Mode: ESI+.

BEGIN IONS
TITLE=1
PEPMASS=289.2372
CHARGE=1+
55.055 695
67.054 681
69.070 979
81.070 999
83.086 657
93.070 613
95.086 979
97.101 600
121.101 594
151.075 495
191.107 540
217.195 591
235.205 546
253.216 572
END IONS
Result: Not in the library, but it fragments like FA 18:1;O2 offset by -26.0157 = -C2H2. Likely C16H32O4, observed as [M+H]+. The scaffold is a hypothesis. Observed at 2.6 min.
Annotated peaks: 55.055 C4H7+; 67.054 C5H7+; 69.070 C5H9+; 81.070 C6H9+; 83.086 C6H11+; 93.070 C7H9+ (loss of C9H24O4); 95.086 C7H11+ (loss of C9H22O4); 97.101 C7H13+ (loss of C9H20O4); 121.101 C9H13+ (loss of C7H20O4); 235.205 C16H27O+ (loss of 3 H2O); 253.216 C16H29O2+ (loss of 2 H2O)

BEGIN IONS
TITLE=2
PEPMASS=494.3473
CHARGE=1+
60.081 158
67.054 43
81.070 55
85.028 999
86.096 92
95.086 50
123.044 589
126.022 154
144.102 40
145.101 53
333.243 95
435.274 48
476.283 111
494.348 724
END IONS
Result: Lipid: CAR 21:4;O2 (C28H47NO6, [M+H]+). Observed at 2.7 min.
Annotated peaks: 60.081 C3H10N+; 67.054 C5H7+; 81.070 C6H9+; 85.028 C4H5O2+; 86.096 C5H12N+; 95.086 C7H11+; 123.044 C7H7O2+; 145.101 C11H13+; 333.243 C21H33O3+ (loss of C7H15NO3); 435.274 C25H39O6+ (loss of C3H9N); 494.348 precursor

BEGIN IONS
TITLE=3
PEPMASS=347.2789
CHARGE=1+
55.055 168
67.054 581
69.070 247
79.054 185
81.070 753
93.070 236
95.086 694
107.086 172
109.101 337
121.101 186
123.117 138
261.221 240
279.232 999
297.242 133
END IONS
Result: Likely formula C19H38O5 ([M+H]+, ion C19H39O5+). Likely class: Fatty Acyls. Confidence 0.97. Observed at 2.7 min.
Structure candidates for C19H38O5 [M+H]+, most likely first: methyl 9,10,18-trihydroxyoctadecanoate, COC(=O)CCCCCCCC(O)C(O)CCCCCCCCO (4%); 9,18-dihydroxy-10-methoxyoctadecanoic acid, COC(CCCCCCCCO)C(O)CCCCCCCC(=O)O (4%); 10,18-dihydroxy-9-methoxyoctadecanoic acid, COC(CCCCCCCC(=O)O)C(O)CCCCCCCCO (4%); other (88%)
Annotated peaks: 55.055 C4H7+; 67.054 C5H7+; 69.070 C5H9+; 79.054 C6H7+; 81.070 C6H9+; 93.070 C7H9+; 95.086 C7H11+; 107.086 C8H11+; 109.101 C8H13+; 121.101 C9H13+; 123.117 C9H15+; 261.221 C18H29O+ (loss of CH10O4); 279.232 C18H31O2+ (loss of CH8O3); 297.242 C18H33O3+ (loss of CH6O2)

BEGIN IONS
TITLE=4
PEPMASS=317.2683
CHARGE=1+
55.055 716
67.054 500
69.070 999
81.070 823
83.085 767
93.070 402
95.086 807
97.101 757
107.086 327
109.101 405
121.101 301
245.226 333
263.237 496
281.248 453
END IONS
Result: [M+H]+ of C18H36O4. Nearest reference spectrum 9,10-Dihydroxystearic acid, CCCCCCCCC(O)C(O)CCCCCCCC(=O)O; the fit is partial, so an isomer is as likely. Lipid shorthand: FA 18:0;O2. Chain isomers are possible. Class: Lipids and lipid-like molecules / Fatty Acyls. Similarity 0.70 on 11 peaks. Observed at 2.7 min.
Annotated peaks: 55.055 C4H7+; 67.054 C5H7+; 69.070 C5H9+; 81.070 C6H9+; 83.085 C6H11+; 95.086 C7H11+; 97.101 C7H13+; 109.101 C8H13+; 263.237 C18H31O+ (loss of 3 H2O)

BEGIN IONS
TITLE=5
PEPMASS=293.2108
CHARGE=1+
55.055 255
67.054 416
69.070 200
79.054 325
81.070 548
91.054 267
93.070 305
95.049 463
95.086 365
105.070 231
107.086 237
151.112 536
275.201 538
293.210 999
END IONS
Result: C18H30O4, seen as [M+H-H2O]+: FA 18:3;O2. Only the carbons, unsaturation and extra oxygens of the chain are known. (fatty acid). Observed at 2.7 min.
Annotated peaks: 55.055 C4H7+; 67.054 C5H7+; 69.070 C5H9+; 79.054 C6H7+; 81.070 C6H9+; 91.054 C7H7+; 93.070 C7H9+; 95.049 C6H7O+ (loss of C12H22O2); 95.086 C7H11+ (loss of C11H18O3); 105.070 C8H9+ (loss of C10H20O3); 107.086 C8H11+ (loss of C10H18O3); 151.112 C10H15O+ (loss of C8H14O2); 275.201 C18H27O2+ (loss of H2O); 293.210 precursor

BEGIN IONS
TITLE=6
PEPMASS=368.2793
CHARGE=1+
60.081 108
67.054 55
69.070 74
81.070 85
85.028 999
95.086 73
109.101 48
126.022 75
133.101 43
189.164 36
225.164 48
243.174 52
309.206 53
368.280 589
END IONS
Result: Lipid: CAR 14:2 (C21H37NO4, [M+H]+). Observed at 2.7 min.
Annotated peaks: 60.081 C3H10N+; 67.054 C5H7+; 69.070 C5H9+; 81.070 C6H9+; 85.028 C4H5O2+; 95.086 C7H11+; 109.101 C8H13+; 133.101 C10H13+; 309.206 C18H29O4+ (loss of C3H9N); 368.280 precursor

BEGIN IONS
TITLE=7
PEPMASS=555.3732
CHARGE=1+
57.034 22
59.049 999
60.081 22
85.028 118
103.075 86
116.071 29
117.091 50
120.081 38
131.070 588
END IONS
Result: Composition C27H55O11+; not identified further. Confidence 0.96. Observed at 2.7 min.
Annotated peaks: 59.049 C3H7O+; 85.028 C4H5O2+; 103.075 C5H11O2+; 117.091 C6H13O2+; 131.070 C6H11O3+

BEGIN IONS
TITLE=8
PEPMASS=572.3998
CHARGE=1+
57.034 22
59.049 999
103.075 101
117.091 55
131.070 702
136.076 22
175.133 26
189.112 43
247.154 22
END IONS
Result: Likely formula C27H54O11 ([M+NH4]+, ion C27H58NO11+). Confidence 0.98. Observed at 2.8 min.
Structure candidates for C27H54O11 [M+NH4]+, most likely first: CC(O)COC(C)COC(C)COC(C)COC(C)COC(C)COC(C)COC(C)COC(C)C(=O)O (in silico) (10%); CC(O)COC(C)COC(C)COC(C)C(=O)OC(C)COC(C)COC(C)COC(C)COC(C)CO (8%); CC(O)COC(C)COC(C)COC(C)COC(C)COC(C)COC(C)COC(C)COCCC(=O)O (7%); other (75%)
Annotated peaks: 59.049 C3H7O+; 103.075 C5H11O2+; 117.091 C6H13O2+; 131.070 C6H11O3+; 189.112 C9H17O4+

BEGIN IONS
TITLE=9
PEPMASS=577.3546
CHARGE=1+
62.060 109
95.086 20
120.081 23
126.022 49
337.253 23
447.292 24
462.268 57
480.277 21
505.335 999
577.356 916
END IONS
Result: Likely formula C27H54O11 ([M+Na]+, ion C27H54NaO11+). This ion alone may not settle the call. Confidence 0.92. Observed at 2.8 min.
Annotated peaks: 505.335 C24H50NaO9+ (loss of C3H4O2); 577.356 precursor

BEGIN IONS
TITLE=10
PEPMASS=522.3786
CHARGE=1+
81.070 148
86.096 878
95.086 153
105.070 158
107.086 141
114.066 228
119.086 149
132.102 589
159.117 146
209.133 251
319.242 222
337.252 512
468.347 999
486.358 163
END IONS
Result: [M+H]+ of C30H51NO6: Leucocholic acid, CC(C)CC(NC(=O)CCC(C)C1CCC2C3C(O)CC4CC(O)CCC4(C)C3CC(O)C12C)C(=O)O, or an isomer much like it. Likely class: Steroids and steroid derivatives. Confidence 0.91. Observed at 2.8 min.
Annotated peaks: 81.070 C6H9+; 86.096 C5H12N+; 95.086 C7H11+; 105.070 C8H9+; 107.086 C8H11+; 119.086 C9H11+; 132.102 C6H14NO2+; 159.117 C12H15+; 209.133 C16H17+; 468.347 C30H46NO3+ (loss of 3 H2O); 486.358 C30H48NO4+ (loss of 2 H2O)

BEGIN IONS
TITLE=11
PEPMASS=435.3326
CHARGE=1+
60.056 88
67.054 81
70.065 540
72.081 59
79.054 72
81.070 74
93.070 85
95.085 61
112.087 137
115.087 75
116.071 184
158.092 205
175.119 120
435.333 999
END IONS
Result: Likely formula C24H42N4O3 ([M+H]+, ion C24H43N4O3+). Likely class: Carboxylic acids and derivatives. Confidence 0.98. Observed at 2.8 min.
Annotated peaks: 67.054 C5H7+; 70.065 C4H8N+; 72.081 C4H10N+; 79.054 C6H7+; 81.070 C6H9+; 93.070 C7H9+; 95.085 C7H11+; 112.087 C5H10N3+; 115.087 C5H11N2O+; 116.071 C5H10NO2+; 158.092 C6H12N3O2+; 175.119 C6H15N4O2+; 435.333 precursor

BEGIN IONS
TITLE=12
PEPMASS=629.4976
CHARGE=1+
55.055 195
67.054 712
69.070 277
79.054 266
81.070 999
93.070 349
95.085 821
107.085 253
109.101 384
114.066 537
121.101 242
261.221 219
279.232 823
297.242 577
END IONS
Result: C36H69O8+ fits the precursor and fragments; [M+H]+ of C36H68O8. Structure not assigned. Observed at 2.8 min.
Annotated peaks: 55.055 C4H7+; 67.054 C5H7+; 69.070 C5H9+; 79.054 C6H7+; 81.070 C6H9+; 93.070 C7H9+; 95.085 C7H11+; 107.085 C8H11+; 109.101 C8H13+; 121.101 C9H13+; 261.221 C18H29O+; 279.232 C18H31O2+; 297.242 C18H33O3+

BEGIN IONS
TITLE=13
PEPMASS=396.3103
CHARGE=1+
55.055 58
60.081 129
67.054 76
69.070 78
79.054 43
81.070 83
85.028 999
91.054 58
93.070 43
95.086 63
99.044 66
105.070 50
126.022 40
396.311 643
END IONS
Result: Composition C23H42NO4+; not identified further. Likely class: Fatty Acyls. Confidence 1.00. Observed at 2.8 min.
Annotated peaks: 55.055 C4H7+; 60.081 C3H10N+; 67.054 C5H7+; 69.070 C5H9+; 79.054 C6H7+; 81.070 C6H9+; 85.028 C4H5O2+; 91.054 C7H7+; 93.070 C7H9+; 95.086 C7H11+; 99.044 C5H7O2+; 105.070 C8H9+; 396.311 precursor

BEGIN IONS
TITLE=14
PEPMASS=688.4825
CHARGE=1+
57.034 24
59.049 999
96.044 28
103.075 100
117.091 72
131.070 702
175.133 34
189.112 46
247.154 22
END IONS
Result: Likely formula C33H66O13 ([M+NH4]+, ion C33H70NO13+). Likely class: Organooxygen compounds. Confidence 0.96. Observed at 2.9 min.
Structure candidates for C33H66O13 [M+NH4]+, most likely first: CC(O)COC(C)COC(C)COC(C)COC(C)COC(C)COC(C)COC(C)COC(C)COC(C)COC(C)C(=O)O (in silico) (10%); CC(O)COC(C)COC(C)COC(C)COC(C)COC(C)COC(C)COC(C)COC(C)COC(C)COCCC(=O)O (8%); other (82%)
Annotated peaks: 59.049 C3H7O+; 103.075 C5H11O2+; 117.091 C6H13O2+; 131.070 C6H11O3+; 189.112 C9H17O4+

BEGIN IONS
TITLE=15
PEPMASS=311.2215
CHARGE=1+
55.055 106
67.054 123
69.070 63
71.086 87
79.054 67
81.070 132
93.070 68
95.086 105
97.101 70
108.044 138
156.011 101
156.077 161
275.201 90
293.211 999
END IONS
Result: Composition C18H31O4+; not identified further. Confidence 1.00. Observed at 2.9 min.
Annotated peaks: 55.055 C4H7+; 67.054 C5H7+; 69.070 C5H9+; 71.086 C5H11+; 79.054 C6H7+; 81.070 C6H9+; 93.070 C7H9+; 95.086 C7H11+; 97.101 C7H13+; 275.201 C18H27O2+ (loss of 2 H2O); 293.211 C18H29O3+ (loss of H2O)

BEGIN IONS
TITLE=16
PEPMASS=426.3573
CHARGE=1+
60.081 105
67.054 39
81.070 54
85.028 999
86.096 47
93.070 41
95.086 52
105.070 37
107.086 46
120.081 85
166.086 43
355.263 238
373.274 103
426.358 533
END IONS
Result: Lipid: CAR 18:1 (C25H47NO4, [M+H]+). The chain is known only by its carbons and double bonds. Observed at 3.0 min.
Annotated peaks: 60.081 C3H10N+; 81.070 C6H9+; 85.028 C4H5O2+; 86.096 C5H12N+; 93.070 C7H9+; 95.086 C7H11+; 107.086 C8H11+; 120.081 C8H10N+; 166.086 C9H12NO2+; 426.358 precursor

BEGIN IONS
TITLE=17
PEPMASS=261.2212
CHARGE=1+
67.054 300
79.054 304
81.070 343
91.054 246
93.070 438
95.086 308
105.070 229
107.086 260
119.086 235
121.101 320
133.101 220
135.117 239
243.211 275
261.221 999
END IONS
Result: Precursor ion composition C18H29O+; no structure assigned. Observed at 3.0 min.
Annotated peaks: 67.054 C5H7+ (loss of C13H22O); 79.054 C6H7+ (loss of C12H22O); 81.070 C6H9+ (loss of C12H20O); 91.054 C7H7+ (loss of C11H22O); 93.070 C7H9+ (loss of C11H20O); 95.086 C7H11+ (loss of C11H18O); 105.070 C8H9+ (loss of C10H20O); 107.086 C8H11+ (loss of C10H18O); 119.086 C9H11+ (loss of C9H18O); 121.101 C9H13+ (loss of C9H16O); 133.101 C10H13+ (loss of C8H16O); 135.117 C10H15+ (loss of C8H14O); 243.211 C18H27+ (loss of H2O); 261.221 precursor

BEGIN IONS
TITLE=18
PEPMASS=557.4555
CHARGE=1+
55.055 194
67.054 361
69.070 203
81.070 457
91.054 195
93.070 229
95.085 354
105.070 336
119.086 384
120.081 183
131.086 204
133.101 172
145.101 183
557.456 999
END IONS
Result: Precursor ion composition C36H61O4+; no structure assigned. Observed at 3.0 min.
Annotated peaks: 55.055 C4H7+; 67.054 C5H7+; 69.070 C5H9+; 81.070 C6H9+; 91.054 C7H7+; 93.070 C7H9+; 95.085 C7H11+; 105.070 C8H9+; 119.086 C9H11+; 131.086 C10H11+; 133.101 C10H13+; 145.101 C11H13+; 557.456 precursor

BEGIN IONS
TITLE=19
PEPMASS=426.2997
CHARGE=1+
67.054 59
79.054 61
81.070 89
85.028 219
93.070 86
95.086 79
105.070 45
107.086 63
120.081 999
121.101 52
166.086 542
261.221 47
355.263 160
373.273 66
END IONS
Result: C27H39NO3, seen as [M+H]+: FA 18:3 amide of phenylalanine. (N-acyl amide). Observed at 3.0 min.
Annotated peaks: 67.054 C5H7+; 79.054 C6H7+; 81.070 C6H9+; 85.028 C4H5O2+; 93.070 C7H9+; 95.086 C7H11+; 105.070 C8H9+; 107.086 C8H11+; 120.081 C8H10N+; 121.101 C9H13+; 166.086 C9H12NO2+; 261.221 C18H29O+ (loss of C9H11NO2)

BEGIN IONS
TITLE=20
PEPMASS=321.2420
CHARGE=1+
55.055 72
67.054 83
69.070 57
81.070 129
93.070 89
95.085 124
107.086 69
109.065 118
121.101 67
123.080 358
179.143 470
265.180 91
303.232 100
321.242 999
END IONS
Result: Composition C20H33O3+; not identified further. Confidence 1.00. Observed at 3.0 min.
Annotated peaks: 55.055 C4H7+; 67.054 C5H7+; 69.070 C5H9+; 81.070 C6H9+; 93.070 C7H9+; 95.085 C7H11+; 107.086 C8H11+; 109.065 C7H9O+; 121.101 C9H13+; 123.080 C8H11O+ (loss of C12H22O2); 179.143 C12H19O+ (loss of C8H14O2); 265.180 C16H25O3+ (loss of C4H8); 303.232 C20H31O2+ (loss of H2O); 321.242 precursor

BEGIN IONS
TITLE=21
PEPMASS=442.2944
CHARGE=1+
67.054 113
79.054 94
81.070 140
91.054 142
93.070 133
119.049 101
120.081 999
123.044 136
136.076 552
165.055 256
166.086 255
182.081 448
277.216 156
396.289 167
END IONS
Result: Tentative: FA 18:3 amide of tyrosine (C27H39NO4, [M+H]+). Observed at 3.0 min.
Annotated peaks: 79.054 C6H7+; 81.070 C6H9+; 91.054 C7H7+; 93.070 C7H9+; 119.049 C8H7O+; 120.081 C8H10N+; 123.044 C7H7O2+; 136.076 C8H10NO+; 165.055 C9H9O3+; 166.086 C9H12NO2+; 182.081 C9H12NO3+; 277.216 C18H29O2+ (loss of C9H11NO2); 396.289 C26H38NO2+ (loss of CH2O2)

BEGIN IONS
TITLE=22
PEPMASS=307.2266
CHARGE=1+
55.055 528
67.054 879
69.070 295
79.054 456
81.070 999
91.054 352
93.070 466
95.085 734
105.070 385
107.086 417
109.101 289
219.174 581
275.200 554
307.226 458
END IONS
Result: Composition C19H31O3+; not identified further. Confidence 1.00. Observed at 3.1 min.
Structure candidates for C19H30O3 [M+H]+, most likely first: CCC=CCC1C(=O)C=CC1CCCCCCCC(=O)OC (10%); other (90%)
Annotated peaks: 55.055 C4H7+; 67.054 C5H7+; 69.070 C5H9+; 79.054 C6H7+; 81.070 C6H9+; 91.054 C7H7+; 93.070 C7H9+; 95.085 C7H11+; 105.070 C8H9+; 107.086 C8H11+; 109.101 C8H13+ (loss of C11H18O3); 219.174 C15H23O+ (loss of C4H8O2); 275.200 C18H27O2+ (loss of CH4O); 307.226 precursor

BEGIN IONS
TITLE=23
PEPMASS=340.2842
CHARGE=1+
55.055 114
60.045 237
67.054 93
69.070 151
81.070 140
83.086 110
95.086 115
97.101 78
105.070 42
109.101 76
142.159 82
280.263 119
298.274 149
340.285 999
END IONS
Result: Likely formula C20H37NO3 ([M+H]+, ion C20H38NO3+). Likely class: Fatty Acyls. Confidence 0.78. Observed at 3.1 min.
Annotated peaks: 55.055 C4H7+; 60.045 C2H6NO+; 67.054 C5H7+; 69.070 C5H9+; 81.070 C6H9+; 83.086 C6H11+; 95.086 C7H11+; 97.101 C7H13+; 105.070 C8H9+; 109.101 C8H13+; 142.159 C9H20N+ (loss of C11H18O3); 280.263 C18H34NO+ (loss of C2H4O2); 298.274 C18H36NO2+ (loss of C2H2O); 340.285 precursor

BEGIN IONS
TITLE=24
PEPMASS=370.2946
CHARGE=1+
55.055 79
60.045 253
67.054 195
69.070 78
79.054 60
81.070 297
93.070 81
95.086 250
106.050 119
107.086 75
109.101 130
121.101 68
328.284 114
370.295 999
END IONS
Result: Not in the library, but it fragments like FA 18:3 amide of serine offset by +4.0313 = +H4. Likely C21H39NO4, observed as [M+H]+. The formula is firmer than the structure. Observed at 3.1 min.
Annotated peaks: 55.055 C4H7+; 60.045 C2H6NO+; 67.054 C5H7+; 69.070 C5H9+; 79.054 C6H7+; 81.070 C6H9+; 93.070 C7H9+; 95.086 C7H11+; 106.050 C3H8NO3+; 107.086 C8H11+; 109.101 C8H13+; 121.101 C9H13+; 370.295 precursor

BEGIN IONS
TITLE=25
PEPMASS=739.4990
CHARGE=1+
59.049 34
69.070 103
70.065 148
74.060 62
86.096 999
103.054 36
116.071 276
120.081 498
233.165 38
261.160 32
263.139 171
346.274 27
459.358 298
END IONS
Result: Likely formula C42H66N4O7 ([M+H]+, ion C42H67N4O7+). Confidence 0.92. Observed at 3.2 min.
Structure candidates for C42H66N4O7 [M+H]+, most likely first: CCCCCC=CCC=CCCCCCCCC(=O)NC(C(=O)NC(C(=O)NC(Cc1ccccc1)C(=O)N1CCCC1C(=O)O)C(C)CC)C(C)O (in silico) (18%); other (82%)
Annotated peaks: 69.070 C5H9+; 70.065 C4H8N+; 74.060 C3H8NO+; 86.096 C5H12N+; 116.071 C5H10NO2+; 120.081 C8H10N+; 263.139 C14H19N2O3+; 459.358 C28H47N2O3+

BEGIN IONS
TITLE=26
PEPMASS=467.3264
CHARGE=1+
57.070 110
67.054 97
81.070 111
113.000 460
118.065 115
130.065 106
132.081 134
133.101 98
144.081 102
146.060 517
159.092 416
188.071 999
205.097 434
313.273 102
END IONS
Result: Likely formula C29H42N2O3 ([M+H]+, ion C29H43N2O3+). Likely class: Carboxylic acids and derivatives. Confidence 0.94. Observed at 3.2 min.
Annotated peaks: 57.070 C4H9+; 67.054 C5H7+; 81.070 C6H9+; 118.065 C8H8N+; 130.065 C9H8N+; 132.081 C9H10N+; 133.101 C10H13+; 144.081 C10H10N+; 146.060 C9H8NO+; 159.092 C10H11N2+; 188.071 C11H10NO2+; 205.097 C11H13N2O2+; 313.273 C19H37O3+ (loss of C10H6N2)

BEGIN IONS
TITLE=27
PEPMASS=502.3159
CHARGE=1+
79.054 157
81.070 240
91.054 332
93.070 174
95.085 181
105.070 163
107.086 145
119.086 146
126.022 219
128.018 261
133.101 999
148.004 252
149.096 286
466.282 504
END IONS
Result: Composition C29H44NO6+; not identified further. Confidence 0.90. Observed at 3.2 min.
Annotated peaks: 79.054 C6H7+; 81.070 C6H9+; 91.054 C7H7+; 93.070 C7H9+; 95.085 C7H11+; 105.070 C8H9+; 107.086 C8H11+; 119.086 C9H11+; 133.101 C10H13+; 149.096 C10H13O+

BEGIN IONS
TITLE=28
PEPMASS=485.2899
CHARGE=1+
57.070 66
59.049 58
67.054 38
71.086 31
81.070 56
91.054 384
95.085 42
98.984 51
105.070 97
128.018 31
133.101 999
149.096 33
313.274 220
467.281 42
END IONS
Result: Composition C29H41O6+; not identified further. Likely class: Benzene and substituted derivatives. Confidence 1.00. Observed at 3.4 min.
Annotated peaks: 57.070 C4H9+; 59.049 C3H7O+; 81.070 C6H9+; 91.054 C7H7+; 95.085 C7H11+; 105.070 C8H9+; 133.101 C10H13+; 467.281 C29H39O5+ (loss of H2O)

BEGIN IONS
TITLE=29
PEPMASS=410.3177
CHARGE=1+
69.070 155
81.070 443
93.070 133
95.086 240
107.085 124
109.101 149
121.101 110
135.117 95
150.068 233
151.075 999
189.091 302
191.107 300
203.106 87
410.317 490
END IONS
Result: Level 4: C28H42O2+. Observed at 3.6 min.
Annotated peaks: 69.070 C5H9+; 81.070 C6H9+; 93.070 C7H9+; 95.086 C7H11+; 107.085 C8H11+; 109.101 C8H13+; 121.101 C9H13+; 135.117 C10H15+; 150.068 C9H10O2+•; 151.075 C9H11O2+; 189.091 C12H13O2+; 191.107 C12H15O2+; 203.106 C13H15O2+; 410.317 precursor

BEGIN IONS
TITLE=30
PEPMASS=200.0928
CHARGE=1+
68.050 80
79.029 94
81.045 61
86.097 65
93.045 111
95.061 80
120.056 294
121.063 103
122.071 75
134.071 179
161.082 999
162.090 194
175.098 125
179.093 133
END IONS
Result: Ion formula probably C10H10N5+. This ion alone may not settle the call. Confidence 0.66. Observed at 4.6 min.
Annotated peaks: 68.050 C4H6N+ (loss of C6H4N4); 79.029 C4H3N2+ (loss of C6H7N3); 81.045 C4H5N2+ (loss of C6H5N3); 93.045 C5H5N2+ (loss of C5H5N3); 95.061 C5H7N2+ (loss of C5H3N3); 120.056 C6H6N3+ (loss of C4H4N2); 121.063 C6H7N3+•; 122.071 C6H8N3+ (loss of C4H2N2); 134.071 C7H8N3+ (loss of C3H2N2); 161.082 C8H9N4+ (loss of C2HN)

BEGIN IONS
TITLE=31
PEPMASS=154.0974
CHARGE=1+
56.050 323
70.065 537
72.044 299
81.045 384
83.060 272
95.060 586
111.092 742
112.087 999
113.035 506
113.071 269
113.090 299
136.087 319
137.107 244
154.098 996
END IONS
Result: Composition C7H12N3O+; not identified further. Confidence 1.00. Observed at 5.2 min.
Annotated peaks: 56.050 C3H6N+ (loss of C4H6N2O); 70.065 C4H8N+ (loss of C3H4N2O); 72.044 C3H6NO+ (loss of C4H6N2); 81.045 C4H5N2+ (loss of C3H7NO); 83.060 C4H7N2+ (loss of C3H5NO); 95.060 C5H7N2+ (loss of C2H5NO); 111.092 C6H11N2+ (loss of HNCO); 112.087 C5H10N3+ (loss of C2H2O); 113.071 C5H9N2O+ (loss of C2H3N); 136.087 C7H10N3+ (loss of H2O); 154.098 precursor

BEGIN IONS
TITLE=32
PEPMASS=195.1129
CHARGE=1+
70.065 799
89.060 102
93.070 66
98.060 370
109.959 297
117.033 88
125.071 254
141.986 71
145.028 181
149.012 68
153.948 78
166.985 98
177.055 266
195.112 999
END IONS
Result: Composition C10H15N2O2+; not identified further. Confidence 0.97. Observed at 6.8 min.
Structure candidates for C10H14N2O2 [M+H]+, most likely first: O=C1C2CCCN2C(=O)C2CCCN12 (23%); other (77%)
Annotated peaks: 70.065 C4H8N+ (loss of C6H7NO2); 93.070 C7H9+ (loss of C3H6N2O2); 98.060 C5H8NO+ (loss of C5H7NO); 117.033 C8H5O+ (loss of C2H10N2O); 125.071 C6H9N2O+ (loss of C4H6O); 195.112 precursor

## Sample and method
Organism or sample type: Mus musculus
Acquired on: Q Exactive
Study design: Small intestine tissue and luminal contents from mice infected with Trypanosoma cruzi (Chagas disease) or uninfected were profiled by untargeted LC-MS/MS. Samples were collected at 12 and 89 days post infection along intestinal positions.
Time: 12 days post infection
Method: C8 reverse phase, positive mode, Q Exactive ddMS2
Material: small intestine contents
Treatment: uninfected control
Study: Mice GIMap Small-Intestine Positive
Repository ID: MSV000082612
